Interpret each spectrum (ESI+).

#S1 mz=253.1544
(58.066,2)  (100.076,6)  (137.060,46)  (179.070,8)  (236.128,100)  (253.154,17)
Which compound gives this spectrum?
Likely formula C13H20N2O3 ([M+H]+, ion C13H21N2O3+). Likely class: Phenols. (p = 0.99). tR 41 s.
Assigned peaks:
- 253.154 C13H21N2O3+ (precursor)
- 236.128 C13H18NO3+ (loss of NH3)
- 179.070 C10H11O3+ (loss of C3H10N2)
- 137.060 C8H9O2+
- 100.076 C5H10NO+
Ranked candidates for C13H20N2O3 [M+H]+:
- COc1cc(CCC(=O)NCCCN)ccc1O (in silico) 22%
- none of these 78%

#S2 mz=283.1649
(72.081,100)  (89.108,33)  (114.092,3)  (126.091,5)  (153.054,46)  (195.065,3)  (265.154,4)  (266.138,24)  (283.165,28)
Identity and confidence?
Likely formula C14H22N2O4 ([M+H]+, ion C14H23N2O4+). Likely class: Phenols. (p = 1.00). tR 40 s.
Assigned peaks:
- 283.165 C14H23N2O4+ (precursor)
- 266.138 C14H20NO4+ (loss of NH3)
- 153.054 C8H9O3+
- 126.091 C7H12NO+
- 89.108 C4H13N2+
- 72.081 C4H10N+

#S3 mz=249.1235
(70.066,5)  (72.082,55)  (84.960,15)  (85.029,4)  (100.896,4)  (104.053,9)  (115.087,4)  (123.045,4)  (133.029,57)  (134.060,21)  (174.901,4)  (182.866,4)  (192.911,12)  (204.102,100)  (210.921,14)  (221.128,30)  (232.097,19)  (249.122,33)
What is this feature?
Composition C13H17N2O3+; not identified further. (p = 0.98). tR 38 s.
Assigned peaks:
- 249.122 C13H17N2O3+ (precursor)
- 232.097 C13H14NO3+ (loss of NH3)
- 221.128 C12H17N2O2+ (loss of CO)
- 204.102 C12H14NO2+ (loss of CH3NO)
- 134.060 C8H8NO+
- 133.029 C8H5O2+
- 123.045 C7H7O2+
- 72.082 C4H10N+
- 70.066 C4H8N+
Ranked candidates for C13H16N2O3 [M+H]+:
- NCCCCNC(=O)C=CC1=CC(=O)C(=O)C=C1 (in silico) 17%
- none of these 83%

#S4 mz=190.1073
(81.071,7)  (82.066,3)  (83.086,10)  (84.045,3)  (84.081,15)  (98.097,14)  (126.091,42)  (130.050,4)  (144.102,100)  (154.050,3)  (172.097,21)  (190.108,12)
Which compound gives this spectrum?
Composition C8H16NO4+; not identified further. Likely class: Carboxylic acids and derivatives. (p = 1.00). tR 20 s.
Assigned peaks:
- 190.108 C8H16NO4+ (precursor)
- 172.097 C8H14NO3+ (loss of H2O)
- 144.102 C7H14NO2+ (loss of CH2O2)
- 126.091 C7H12NO+ (loss of CH2O2 + H2O)
- 98.097 C6H12N+ (loss of C2H4O4)
- 84.081 C5H10N+
- 83.086 C6H11+
- 81.071 C6H9+

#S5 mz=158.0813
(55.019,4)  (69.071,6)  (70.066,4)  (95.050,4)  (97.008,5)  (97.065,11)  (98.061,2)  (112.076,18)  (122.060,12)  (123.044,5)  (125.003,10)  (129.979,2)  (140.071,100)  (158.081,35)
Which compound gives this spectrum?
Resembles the [M+H]+ spectrum of swainsonine (OC1CN2CCCC(O)C2C1O, m/z 174.1125); the precursor differs by -CH4. Formula C7H11NO3, [M+H]+. The link is tentative. tR 31 s.
Assigned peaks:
- 158.081 C7H12NO3+ (precursor)
- 140.071 C7H10NO2+ (loss of H2O)
- 122.060 C7H8NO+ (loss of 2 H2O)
- 112.076 C6H10NO+ (loss of CH2O2)
- 97.065 C6H9O+ (loss of CH3NO2)
- 95.050 C6H7O+ (loss of CH5NO2)
- 70.066 C4H8N+ (loss of C3H4O3)
- 69.071 C5H9+ (loss of C2H3NO3)
- 55.019 C3H3O+

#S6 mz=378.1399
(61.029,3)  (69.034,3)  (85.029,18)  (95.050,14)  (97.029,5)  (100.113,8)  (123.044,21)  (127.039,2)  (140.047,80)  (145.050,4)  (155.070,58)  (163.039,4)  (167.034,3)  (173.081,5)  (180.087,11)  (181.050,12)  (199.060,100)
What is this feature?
Composition C15H24NO10+; not identified further. Likely class: Tannins. (p = 1.00). tR 38 s.
Assigned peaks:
- 199.060 C9H11O5+
- 181.050 C9H9O4+
- 180.087 C6H14NO5+
- 173.081 C8H13O4+
- 163.039 C9H7O3+
- 155.070 C8H11O3+
- 140.047 C7H8O3+•
- 123.044 C7H7O2+
- 97.029 C5H5O2+
- 95.050 C6H7O+
- 85.029 C4H5O2+

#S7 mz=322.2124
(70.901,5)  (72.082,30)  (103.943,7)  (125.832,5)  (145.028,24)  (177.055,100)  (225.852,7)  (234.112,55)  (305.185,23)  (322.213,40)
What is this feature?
Likely formula C17H27N3O3 ([M+H]+, ion C17H28N3O3+). (p = 0.98). tR 31 s.
Assigned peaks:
- 322.213 C17H28N3O3+ (precursor)
- 305.185 C17H25N2O3+ (loss of NH3)
- 234.112 C13H16NO3+ (loss of C4H12N2)
- 177.055 C10H9O3+
- 145.028 C9H5O2+
- 72.082 C4H10N+
Ranked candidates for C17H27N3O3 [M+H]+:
- COc1cc(C=CC(=O)NCCCNCCCCN)ccc1O (in silico) 18%
- COc1cc(C=CC(=O)NCCCCNCCCN)ccc1O 16%
- none of these 66%

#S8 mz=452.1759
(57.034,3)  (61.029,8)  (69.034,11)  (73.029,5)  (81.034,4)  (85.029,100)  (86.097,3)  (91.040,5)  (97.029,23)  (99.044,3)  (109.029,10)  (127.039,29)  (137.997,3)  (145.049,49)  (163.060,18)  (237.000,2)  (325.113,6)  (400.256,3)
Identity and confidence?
Likely formula C18H26O12 ([M+NH4]+, ion C18H30NO12+). Likely class: Organooxygen compounds. (p = 0.99). tR 21 s.
Assigned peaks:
- 325.113 C12H21O10+
- 145.049 C6H9O4+
- 127.039 C6H7O3+
- 109.029 C6H5O2+
- 97.029 C5H5O2+
- 91.040 C3H7O3+
- 85.029 C4H5O2+
- 73.029 C3H5O2+
- 69.034 C4H5O+
- 61.029 C2H5O2+
Ranked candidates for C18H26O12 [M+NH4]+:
- OCC1OC(OCC2OC(Oc3ccc(O)cc3)C(O)C(O)C2O)C(O)C(O)C1O 7%
- OCC1OC(OC2C(Oc3ccc(O)cc3)OC(CO)C(O)C2O)C(O)C(O)C1O 5%
- none of these 88%

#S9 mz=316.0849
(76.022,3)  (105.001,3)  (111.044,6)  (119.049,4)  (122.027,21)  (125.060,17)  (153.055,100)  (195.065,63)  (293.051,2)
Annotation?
Likely formula C13H17NO6S ([M+H]+, ion C13H18NO6S+). Likely class: Carboxylic acids and derivatives. (p = 0.96). tR 34 s.
Assigned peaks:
- 195.065 C10H11O4+
- 153.055 C8H9O3+
- 125.060 C7H9O2+
- 122.027 C3H8NO2S+
- 119.049 C8H7O+
- 111.044 C6H7O2+
Ranked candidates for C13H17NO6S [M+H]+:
- COc1cc(C(CC(=O)O)SCC(N)C(=O)O)ccc1O (in silico) 22%
- none of these 78%

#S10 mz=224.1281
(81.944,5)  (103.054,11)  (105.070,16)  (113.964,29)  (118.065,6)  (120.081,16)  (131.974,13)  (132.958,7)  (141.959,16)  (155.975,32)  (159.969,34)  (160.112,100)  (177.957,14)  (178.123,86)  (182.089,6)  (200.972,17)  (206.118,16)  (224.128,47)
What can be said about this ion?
Composition C12H18NO3+; not identified further. Likely class: Carboxylic acids and derivatives. (p = 1.00). tR 43 s.
Assigned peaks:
- 224.128 C12H18NO3+ (precursor)
- 206.118 C12H16NO2+ (loss of H2O)
- 178.123 C11H16NO+ (loss of CH2O2)
- 160.112 C11H14N+ (loss of CH2O2 + H2O)
- 120.081 C8H10N+
- 118.065 C8H8N+
- 105.070 C8H9+
- 103.054 C8H7+

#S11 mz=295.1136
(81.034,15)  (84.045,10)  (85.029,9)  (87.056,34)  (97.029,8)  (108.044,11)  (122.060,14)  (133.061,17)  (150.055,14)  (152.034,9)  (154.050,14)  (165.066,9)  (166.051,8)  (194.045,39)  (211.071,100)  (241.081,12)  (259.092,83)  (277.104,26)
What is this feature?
Likely formula C10H18N2O8 ([M+H]+, ion C10H19N2O8+). Likely class: Carboxylic acids and derivatives. (p = 0.97). tR 19 s.
Assigned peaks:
- 277.104 C10H17N2O7+ (loss of H2O)
- 259.092 C10H15N2O6+ (loss of 2 H2O)
- 211.071 C9H11N2O4+ (loss of CH8O4)
- 194.045 C9H8NO4+
- 166.051 C8H8NO3+
- 165.066 C8H9N2O2+
- 154.050 C7H8NO3+
- 152.034 C7H6NO3+
- 150.055 C8H8NO2+
- 133.061 C4H9N2O3+
- 122.060 C7H8NO+
- 108.044 C6H6NO+
- 97.029 C5H5O2+
- 87.056 C3H7N2O+
- 85.029 C4H5O2+
- 84.045 C4H6NO+
- 81.034 C5H5O+
Ranked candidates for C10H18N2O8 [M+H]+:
- Fructose-asparagine, NC(=O)CC(NCC(=O)C(O)C(O)C(O)CO)C(=O)O 31%
- NC(=O)CC(NCC1(O)OCC(O)C(O)C1O)C(=O)O 4%
- NC(=O)CC(NC(C=O)C(O)C(O)C(O)CO)C(=O)O (in silico) 4%
- none of these 61%

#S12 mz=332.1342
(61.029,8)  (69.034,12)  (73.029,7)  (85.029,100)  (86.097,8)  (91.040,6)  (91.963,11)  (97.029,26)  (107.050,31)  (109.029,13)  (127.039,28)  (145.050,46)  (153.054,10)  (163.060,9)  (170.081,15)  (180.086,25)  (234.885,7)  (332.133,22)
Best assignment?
Composition C14H22NO8+; not identified further. Likely class: Organooxygen compounds. (p = 1.00). tR 38 s.
Assigned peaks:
- 332.133 C14H22NO8+ (precursor)
- 180.086 C6H14NO5+
- 170.081 C8H12NO3+
- 163.060 C6H11O5+
- 153.054 C8H9O3+
- 145.050 C6H9O4+
- 127.039 C6H7O3+
- 109.029 C6H5O2+
- 107.050 C7H7O+
- 97.029 C5H5O2+
- 91.040 C3H7O3+
- 85.029 C4H5O2+
- 73.029 C3H5O2+
- 69.034 C4H5O+
- 61.029 C2H5O2+

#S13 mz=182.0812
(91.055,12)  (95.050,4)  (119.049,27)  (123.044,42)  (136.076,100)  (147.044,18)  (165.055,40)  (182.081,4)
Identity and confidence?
Composition C9H12NO3+; not identified further. Likely class: Carboxylic acids and derivatives. (p = 1.00). tR 16 s.
Assigned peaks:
- 182.081 C9H12NO3+ (precursor)
- 165.055 C9H9O3+ (loss of NH3)
- 147.044 C9H7O2+ (loss of H2O + NH3)
- 136.076 C8H10NO+ (loss of CH2O2)
- 123.044 C7H7O2+ (loss of C2H5NO)
- 119.049 C8H7O+ (loss of CH5NO2)
- 95.050 C6H7O+ (loss of C3H5NO2)
- 91.055 C7H7+ (loss of C2H5NO3)

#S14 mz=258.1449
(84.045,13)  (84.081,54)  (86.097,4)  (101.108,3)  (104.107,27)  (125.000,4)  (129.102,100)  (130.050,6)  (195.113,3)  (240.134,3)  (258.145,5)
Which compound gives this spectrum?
Likely formula C11H19N3O4 ([M+H]+, ion C11H20N3O4+). Likely class: Carboxylic acids and derivatives. (p = 0.86). tR 23 s.
Assigned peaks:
- 258.145 C11H20N3O4+ (precursor)
- 130.050 C5H8NO3+
- 129.102 C6H13N2O+
- 104.107 C5H14NO+
- 84.081 C5H10N+
- 84.045 C4H6NO+
Ranked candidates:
- NC(CCC(=O)NC1CCCCNC1=O)C(=O)O as [M+H]+ (in silico) 15%
- gamma-Glutamyllysine, NCCCCC(NC(=O)CCC(N)C(=O)O)C(=O)O as [M+H-H2O]+ 4%
- 4-amino-5-oxo-5-[(2-oxoazepan-3-yl)amino]pentanoic acid, NC(CCC(=O)O)C(=O)NC1CCCCNC1=O as [M+H]+ 3%
- none of these 78%

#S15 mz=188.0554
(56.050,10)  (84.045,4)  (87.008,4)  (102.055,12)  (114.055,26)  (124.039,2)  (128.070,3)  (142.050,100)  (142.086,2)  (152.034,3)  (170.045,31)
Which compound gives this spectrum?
Composition C7H10NO5+; not identified further. Likely class: Carboxylic acids and derivatives. (p = 0.99). tR 21 s.
Assigned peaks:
- 170.045 C7H8NO4+ (loss of H2O)
- 142.050 C6H8NO3+ (loss of CH2O2)
- 114.055 C5H8NO2+ (loss of C2H2O3)
- 102.055 C4H8NO2+ (loss of C3H2O3)
- 87.008 C3H3O3+
- 56.050 C3H6N+
Ranked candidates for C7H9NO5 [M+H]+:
- Macpca, O=C(O)CC(=O)NC1(C(=O)O)CC1 22%
- none of these 78%

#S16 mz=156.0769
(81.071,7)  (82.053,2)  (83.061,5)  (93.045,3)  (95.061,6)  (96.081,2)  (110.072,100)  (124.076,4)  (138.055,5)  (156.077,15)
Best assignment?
[M+H]+, C6H9N3O2, NC(Cc1cnc[nH]1)C(=O)O, histidine [level 2]. Belongs to Carboxylic acids and derivatives. tR 18 s.
Assigned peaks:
- 156.077 C6H10N3O2+ (precursor)
- 110.072 C5H8N3+ histidine immonium
- 95.061 C5H7N2+ (loss of CH3NO2)
- 93.045 C5H5N2+ (loss of CH5NO2)
- 83.061 C4H7N2+ (loss of C2H3NO2)

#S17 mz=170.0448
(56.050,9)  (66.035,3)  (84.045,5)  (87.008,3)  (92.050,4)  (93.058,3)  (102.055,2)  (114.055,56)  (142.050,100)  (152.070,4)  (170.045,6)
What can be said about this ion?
Composition C7H8NO4+; not identified further. (p = 1.00). tR 21 s.
Assigned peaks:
- 170.045 C7H8NO4+ (precursor)
- 142.050 C6H8NO3+ (loss of CO)
- 114.055 C5H8NO2+ (loss of C2O2)
- 84.045 C4H6NO+ (loss of C3H2O3)
- 56.050 C3H6N+

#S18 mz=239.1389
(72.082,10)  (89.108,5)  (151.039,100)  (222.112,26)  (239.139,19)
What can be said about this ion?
Likely formula C12H18N2O3 ([M+H]+, ion C12H19N2O3+). (p = 1.00). tR 33 s.
Assigned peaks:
- 239.139 C12H19N2O3+ (precursor)
- 222.112 C12H16NO3+ (loss of NH3)
- 151.039 C8H7O3+ (loss of C4H12N2)
- 89.108 C4H13N2+
- 72.082 C4H10N+
Ranked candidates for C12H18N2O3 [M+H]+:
- COc1cc(C(=O)NCCCCN)ccc1O (in silico) 21%
- none of these 79%

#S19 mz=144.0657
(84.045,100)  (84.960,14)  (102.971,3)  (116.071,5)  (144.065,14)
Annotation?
Composition C6H10NO3+; not identified further. Likely class: Carboxylic acids and derivatives. (p = 1.00). tR 30 s.
Assigned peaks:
- 144.065 C6H10NO3+ (precursor)
- 116.071 C5H10NO2+ (loss of CO)
- 84.045 C4H6NO+ (loss of C2H4O2)
Ranked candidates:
- Methyl L-pyroglutamate, COC(=O)C1CCC(O)=N1 as [M+H]+ 37%
- Glutamic acid gamma methyl ester, COC(=O)CCC(N)C(=O)O as [M+H-H2O]+ 5%
- methyl glutamate, COC(=O)C(N)CCC(=O)O as [M+H-H2O]+ 4%
- none of these 54%

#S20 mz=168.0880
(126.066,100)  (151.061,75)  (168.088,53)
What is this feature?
Likely formula C6H9N5O ([M+H]+, ion C6H10N5O+). Likely class: Diazines. (p = 0.99). tR 20 s.
Assigned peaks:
- 168.088 C6H10N5O+ (precursor)
- 151.061 C6H7N4O+ (loss of NH3)
- 126.066 C5H8N3O+ (loss of CH2N2)

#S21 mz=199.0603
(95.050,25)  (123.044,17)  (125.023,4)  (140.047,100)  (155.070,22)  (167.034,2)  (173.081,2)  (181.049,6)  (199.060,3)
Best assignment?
Putatively Syringic acid (C9H10O5, [M+H]+): COc1cc(C(=O)O)cc(OC)c1O. Class: Benzenoids / Benzene and substituted derivatives. tR 39 s.
Assigned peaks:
- 199.060 C9H11O5+ (precursor)
- 181.049 C9H9O4+ (loss of H2O)
- 167.034 C8H7O4+ (loss of CH4O)
- 155.070 C8H11O3+ (loss of CO2)
- 140.047 C7H8O3+•
- 125.023 C6H5O3+ (loss of C3H6O2)
- 123.044 C7H7O2+ (loss of C2H4O3)
- 95.050 C6H7O+

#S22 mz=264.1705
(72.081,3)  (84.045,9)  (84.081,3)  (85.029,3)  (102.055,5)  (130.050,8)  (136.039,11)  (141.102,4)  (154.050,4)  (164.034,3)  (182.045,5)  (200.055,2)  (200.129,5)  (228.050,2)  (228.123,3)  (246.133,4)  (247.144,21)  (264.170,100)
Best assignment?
Composition C14H22N3O2+; not identified further. (p = 0.94). tR 19 s.
Assigned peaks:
- 264.170 C14H22N3O2+ (precursor)
- 247.144 C14H19N2O2+ (loss of NH3)
- 141.102 C7H13N2O+
- 136.039 C7H6NO2+
- 102.055 C4H8NO2+
- 85.029 C4H5O2+
- 84.081 C5H10N+
- 84.045 C4H6NO+
- 72.081 C4H10N+

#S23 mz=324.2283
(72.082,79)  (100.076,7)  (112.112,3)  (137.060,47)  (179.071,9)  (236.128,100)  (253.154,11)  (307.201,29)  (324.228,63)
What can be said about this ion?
Likely formula C17H29N3O3 ([M+H]+, ion C17H30N3O3+). Likely class: Phenols. (p = 0.99). tR 31 s.
Assigned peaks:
- 324.228 C17H30N3O3+ (precursor)
- 307.201 C17H27N2O3+ (loss of NH3)
- 253.154 C13H21N2O3+ (loss of C4H9N)
- 236.128 C13H18NO3+ (loss of C4H12N2)
- 179.071 C10H11O3+
- 137.060 C8H9O2+
- 100.076 C5H10NO+
- 72.082 C4H10N+
Ranked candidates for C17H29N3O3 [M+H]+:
- COc1cc(CCC(=O)NCCCNCCCCN)ccc1O (in silico) 19%
- COc1cc(CCC(=O)NCCCCNCCCN)ccc1O (in silico) 3%
- none of these 78%

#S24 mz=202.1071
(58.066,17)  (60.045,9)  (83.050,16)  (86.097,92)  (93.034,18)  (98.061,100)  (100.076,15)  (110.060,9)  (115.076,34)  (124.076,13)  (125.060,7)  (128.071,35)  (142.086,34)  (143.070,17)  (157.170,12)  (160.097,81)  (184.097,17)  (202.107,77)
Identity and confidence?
Composition C9H16NO4+; not identified further. (p = 0.97). tR 27 s.
Assigned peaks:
- 202.107 C9H16NO4+ (precursor)
- 184.097 C9H14NO3+ (loss of H2O)
- 160.097 C7H14NO3+ (loss of C2H2O)
- 143.070 C7H11O3+ (loss of C2H5NO)
- 142.086 C7H12NO2+ (loss of C2H4O2)
- 128.071 C6H10NO2+ (loss of C3H6O2)
- 125.060 C7H9O2+ (loss of C2H7NO2)
- 124.076 C7H10NO+ (loss of C2H6O3)
- 115.076 C6H11O2+ (loss of C3H5NO2)
- 110.060 C6H8NO+ (loss of C3H8O3)
- 100.076 C5H10NO+
- 98.061 C5H8NO+
- 93.034 C6H5O+
- 86.097 C5H12N+
- 83.050 C5H7O+
- 60.045 C2H6NO+
- 58.066 C3H8N+

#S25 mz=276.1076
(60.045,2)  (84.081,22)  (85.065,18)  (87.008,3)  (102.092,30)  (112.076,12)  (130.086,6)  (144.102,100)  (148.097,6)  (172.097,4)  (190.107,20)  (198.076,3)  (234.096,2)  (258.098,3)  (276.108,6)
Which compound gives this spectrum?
Likely formula C11H17NO7 ([M+H]+, ion C11H18NO7+). Likely class: Carboxylic acids and derivatives. (p = 0.98). tR 42 s.
Assigned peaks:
- 276.108 C11H18NO7+ (precursor)
- 190.107 C8H16NO4+ (loss of C3H2O3)
- 148.097 C6H14NO3+
- 144.102 C7H14NO2+
- 130.086 C6H12NO2+
- 112.076 C6H10NO+
- 102.092 C5H12NO+
- 85.065 C5H9O+
- 84.081 C5H10N+

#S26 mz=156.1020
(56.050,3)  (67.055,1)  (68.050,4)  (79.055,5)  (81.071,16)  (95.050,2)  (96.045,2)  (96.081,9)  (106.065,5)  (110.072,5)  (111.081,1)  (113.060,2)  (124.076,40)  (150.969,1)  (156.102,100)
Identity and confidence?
Composition C8H14NO2+; not identified further. (p = 0.99). tR 21 s.
Assigned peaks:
- 156.102 C8H14NO2+ (precursor)
- 124.076 C7H10NO+ (loss of CH4O)
- 113.060 C6H9O2+ (loss of C2H5N)
- 106.065 C7H8N+ (loss of CH6O2)
- 96.081 C6H10N+ (loss of C2H4O2)
- 96.045 C5H6NO+ (loss of C3H8O)
- 81.071 C6H9+ (loss of C2H5NO2)
- 79.055 C6H7+ (loss of C2H7NO2)
- 68.050 C4H6N+ (loss of C4H8O2)
- 56.050 C3H6N+
Ranked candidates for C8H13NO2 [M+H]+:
- methyl 7-azabicyclo[2.2.1]heptane-2-carboxylate, COC(=O)C1CC2CCC1N2 6%
- Pyrrolam B, COC12CCCN1C(=O)CC2 4%
- methyl 2,3,4,7-tetrahydro-1H-azepine-5-carboxylate, COC(=O)C1=CCNCCC1 3%
- none of these 87%

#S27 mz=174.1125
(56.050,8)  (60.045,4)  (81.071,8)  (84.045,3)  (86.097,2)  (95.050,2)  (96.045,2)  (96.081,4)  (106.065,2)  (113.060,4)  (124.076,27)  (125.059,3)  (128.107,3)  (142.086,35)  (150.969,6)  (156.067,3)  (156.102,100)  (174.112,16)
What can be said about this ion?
Likely formula C8H15NO3 ([M+H]+, ion C8H16NO3+). (p = 0.81). tR 25 s.
Assigned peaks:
- 174.112 C8H16NO3+ (precursor)
- 156.102 C8H14NO2+ (loss of H2O)
- 142.086 C7H12NO2+ (loss of CH4O)
- 124.076 C7H10NO+ (loss of CH6O2)
- 96.081 C6H10N+ (loss of C2H6O3)
- 81.071 C6H9+ (loss of C2H7NO3)
- 60.045 C2H6NO+
- 56.050 C3H6N+

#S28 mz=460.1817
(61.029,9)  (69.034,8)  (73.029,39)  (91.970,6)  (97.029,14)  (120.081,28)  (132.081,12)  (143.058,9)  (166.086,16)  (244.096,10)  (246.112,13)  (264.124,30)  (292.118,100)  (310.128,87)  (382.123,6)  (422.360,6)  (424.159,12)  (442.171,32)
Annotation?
Composition C20H30NO11+; not identified further. (p = 0.99). tR 35 s.
Assigned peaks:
- 442.171 C20H28NO10+ (loss of H2O)
- 310.128 C15H20NO6+
- 292.118 C15H18NO5+
- 264.124 C14H18NO4+
- 246.112 C14H16NO3+
- 166.086 C9H12NO2+
- 132.081 C9H10N+
- 120.081 C8H10N+
- 97.029 C5H5O2+
- 73.029 C3H5O2+
- 69.034 C4H5O+
- 61.029 C2H5O2+

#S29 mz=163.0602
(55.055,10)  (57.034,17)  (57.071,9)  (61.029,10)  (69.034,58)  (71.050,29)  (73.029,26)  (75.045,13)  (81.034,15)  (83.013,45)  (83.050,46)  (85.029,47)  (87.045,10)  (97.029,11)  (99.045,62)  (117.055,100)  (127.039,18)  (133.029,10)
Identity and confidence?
Composition C6H11O5+; not identified further. (p = 1.00). tR 2 s.
Assigned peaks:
- 127.039 C6H7O3+ (loss of 2 H2O)
- 117.055 C5H9O3+ (loss of CH2O2)
- 99.045 C5H7O2+ (loss of CH2O2 + H2O)
- 97.029 C5H5O2+ (loss of CH6O3)
- 87.045 C4H7O2+ (loss of C2H4O3)
- 85.029 C4H5O2+ (loss of C2H6O3)
- 83.050 C5H7O+ (loss of CH4O4)
- 83.013 C4H3O2+ (loss of C2H8O3)
- 81.034 C5H5O+ (loss of CH6O4)
- 75.045 C3H7O2+ (loss of C3H4O3)
- 73.029 C3H5O2+ (loss of C3H6O3)
- 71.050 C4H7O+ (loss of C2H4O4)
- 69.034 C4H5O+ (loss of C2H6O4)
- 61.029 C2H5O2+
- 57.071 C4H9+
- 57.034 C3H5O+
- 55.055 C4H7+

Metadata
Source: Solanum tuberosum
Mass spectrometer: Orbitrap
Study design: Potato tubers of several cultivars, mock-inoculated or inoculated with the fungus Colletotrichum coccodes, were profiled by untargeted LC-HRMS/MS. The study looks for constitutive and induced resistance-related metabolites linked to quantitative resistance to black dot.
Extract: methanol with 1% acetic acid
Material: tuber skin (periderm)
Repository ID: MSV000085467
